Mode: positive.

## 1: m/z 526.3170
#1 (95.0862,6) [C7H11+]
#2 (98.9820,8)
#3 (155.0101,14) [C3H8O5P+]
#4 (173.0217,8) [C3H10O6P+]
#5 (184.0719,8)
#6 (267.2552,8)
#7 (337.2690,8)
#8 (341.3042,100) [C21H41O3+]
#9 (342.3110,21)
#10 (354.3096,14)
Annotation?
Composition C24H49NO9P+; not identified further. Class: Glycerophospholipids. Estimated probability 0.97. Elutes at 484 s.

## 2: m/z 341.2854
#1 (109.1005,43) [C8H13+]
#2 (159.1176,44) [C12H15+]
#3 (161.1320,43) [C12H17+]
#4 (187.1473,50) [C14H19+]
#5 (213.1633,80) [C16H21+]
#6 (215.1803,47) [C16H23+]
#7 (227.1786,53) [C17H23+]
#8 (323.2732,100) [C24H35+ (H2O lost)]
#9 (324.2780,35)
#10 (341.2871,36) [precursor]
Best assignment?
Composition C24H37O+; not identified further. Class: Steroids and steroid derivatives. Estimated probability 1.00. Elutes at 488 s.

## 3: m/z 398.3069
#1 (115.9638,11)
#2 (121.0426,6)
#3 (121.0655,100) [C8H9O+]
#4 (122.0673,8)
#5 (131.9788,6)
#6 (148.9635,9)
#7 (164.0709,7) [C9H10NO2+]
#8 (187.1479,6) [C14H19+]
#9 (337.2076,7)
#10 (373.9714,6)
Best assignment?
Composition C26H40NO2+; not identified further. Estimated probability 0.98. Elutes at 561 s.

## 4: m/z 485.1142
#1 (223.0623,6)
#2 (224.0605,5)
#3 (225.0538,8)
#4 (226.0421,10)
#5 (227.0384,5) [C11H6F2N2Na+]
#6 (300.0666,7)
#7 (301.0594,14)
#8 (302.0584,7)
#9 (321.2770,5)
#10 (485.1125,100) [precursor]
Identity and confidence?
Composition C23H21F3N2NaO3S+; not identified further. This ion alone may not settle the call. Estimated probability 0.90. Elutes at 601 s.

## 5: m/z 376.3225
#1 (103.0547,15) [C8H7+]
#2 (121.0642,100) [C8H9O+]
#3 (138.0909,6) [C8H12NO+]
#4 (147.1199,6)
#5 (167.0010,6)
#6 (185.0075,7)
#7 (200.9744,6)
#8 (285.1417,6)
#9 (339.2145,10)
#10 (357.2776,6)
What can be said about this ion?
Composition C24H42NO2+; not identified further. Estimated probability 1.00. Elutes at 653 s.

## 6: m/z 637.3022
#1 (545.2554,100) [C34H33N4O3+ (C3H8O3 lost)]
#2 (546.2643,32) [C36H36NO4+ (CH5N3O2 lost)]
#3 (563.2701,13)
#4 (573.2521,32) [C35H33N4O4+ (C2H8O2 lost)]
#5 (574.2568,15)
#6 (605.2753,46) [C36H37N4O5+ (CH4O lost)]
#7 (606.2781,19)
#8 (634.1547,17)
#9 (635.1500,36)
#10 (637.2996,58) [precursor]
Which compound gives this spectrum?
Likely formula C37H40N4O6 ([M+H]+, ion C37H41N4O6+). Class: Tetrapyrroles and derivatives. Estimated probability 0.95. Elutes at 796 s.
Candidates for C37H40N4O6 [M+H]+, with the chance of each: C=Cc1c(C)c2cc3[nH]c(cc4nc(c(CC(=O)OC)c5nc(cc1[nH]2)C(C)=C5C(=O)OC)C(CCC(=O)OC)C4C)c(C)c3C=C (0.33); C=Cc1cc2cc3[nH]c(cc4nc(cc5nc(cc1[nH]2)C(C)=C5CCC(=O)OC)C(CCC(=O)OC)=C4C)c(C)c3CCC(=O)OC (0.03); other (0.64)

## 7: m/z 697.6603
#1 (97.1035,5)
#2 (183.1180,4)
#3 (231.2185,4)
#4 (260.2373,17) [C18H30N+]
#5 (337.2755,5)
#6 (360.3256,100)
#7 (361.3282,30)
#8 (516.4853,4)
#9 (522.5010,4) [C35H65NNa+]
#10 (555.4090,4)
Best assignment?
Composition C44H86N2NaO2+; not identified further. This ion alone may not settle the call. Estimated probability 0.95. Elutes at 823 s.

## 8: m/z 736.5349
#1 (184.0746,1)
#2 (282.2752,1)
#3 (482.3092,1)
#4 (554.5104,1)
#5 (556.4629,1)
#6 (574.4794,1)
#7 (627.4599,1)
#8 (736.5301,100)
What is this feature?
[M+H]+ of PC O-34:6, C42H74NO7P (rule-based lipid annotation). Elutes at 846 s.

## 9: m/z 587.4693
#1 (121.1015,23) [C9H13+]
#2 (135.1180,25)
#3 (147.1169,21) [C11H15+]
#4 (173.1326,24) [C13H17+]
#5 (261.2216,30) [C18H29O+]
#6 (309.2438,36) [C19H33O3+]
#7 (335.2573,29) [C21H35O3+]
#8 (495.4192,21) [C34H55O2+ (C3H8O3 lost)]
#9 (569.4564,31) [C37H61O4+ (H2O lost)]
#10 (587.4650,100) [precursor]
Identity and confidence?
Composition C37H63O5+; not identified further. Class: Glycerolipids. Estimated probability 0.98. Elutes at 870 s.

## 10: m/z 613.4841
#1 (135.1164,15) [C10H15+]
#2 (147.1171,18) [C11H15+]
#3 (159.1164,16) [C12H15+]
#4 (173.1327,16) [C13H17+]
#5 (259.2057,23) [C18H27O+]
#6 (261.2207,27) [C18H29O+]
#7 (335.2579,43) [C21H35O3+]
#8 (337.2728,17) [C21H37O3+]
#9 (595.4721,21) [C39H63O4+ (H2O lost)]
#10 (613.4819,100) [precursor]
Which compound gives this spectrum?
Composition C39H65O5+; not identified further. Class: Glycerolipids. Estimated probability 1.00. Elutes at 879 s.

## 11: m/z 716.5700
#1 (252.2673,24) [C17H34N+]
#2 (253.2691,6)
#3 (264.2674,100) [C18H34N+]
#4 (265.2732,20)
#5 (282.2771,14)
#6 (506.4920,5) [C33H64NO2+]
#7 (518.4933,18) [C34H64NO2+]
#8 (519.4976,5)
#9 (520.5085,5) [C34H66NO2+]
#10 (536.4993,8)
Which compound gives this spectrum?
Likely formula C40H77NO9 ([M+H]+, ion C40H78NO9+). Estimated probability 0.99. Elutes at 892 s.

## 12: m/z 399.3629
#1 (97.0647,25) [C6H9O+]
#2 (109.0654,100) [C7H9O+]
#3 (110.0691,18)
#4 (111.1186,12)
#5 (115.9611,17)
#6 (117.9606,12)
#7 (123.0829,26)
#8 (243.9415,10)
#9 (381.3522,13) [C28H45+ (H2O lost)]
#10 (399.3632,34) [precursor]
What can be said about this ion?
Composition C28H47O+; not identified further. Estimated probability 0.99. Elutes at 986 s.
Candidates for C28H46O [M+H]+, with the chance of each: CCC(C)CCCC(C)C1CCC2C3CCC4=CC(=O)CCC4(C)C3CCC12C (0.21); campest-4-en-3-one, CC(C)C(C)CCC(C)C1CCC2C3CCC4=CC(=O)CCC4(C)C3CCC12C (0.10); Dihydrotachysterol, CC1CCC(O)CC1=CC=C1CCCC2(C)C1CCC2C(C)C=CC(C)C(C)C (0.08); CC(C)CCCC(C)C1CCC2C3C(C)CC4=CC(=O)CCC4(C)C3CCC12C (0.04); CCC(CCCC(C)C)C1CCC2C3CCC4=CC(=O)CCC4(C)C3CCC12C (0.03); other (0.54)

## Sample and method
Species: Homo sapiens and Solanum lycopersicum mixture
Instrument: maXis
Serum percent: 0
Material: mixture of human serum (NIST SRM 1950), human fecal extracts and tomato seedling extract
Extract: 70/30 methanol/water, SPE Oasis HLB
Title: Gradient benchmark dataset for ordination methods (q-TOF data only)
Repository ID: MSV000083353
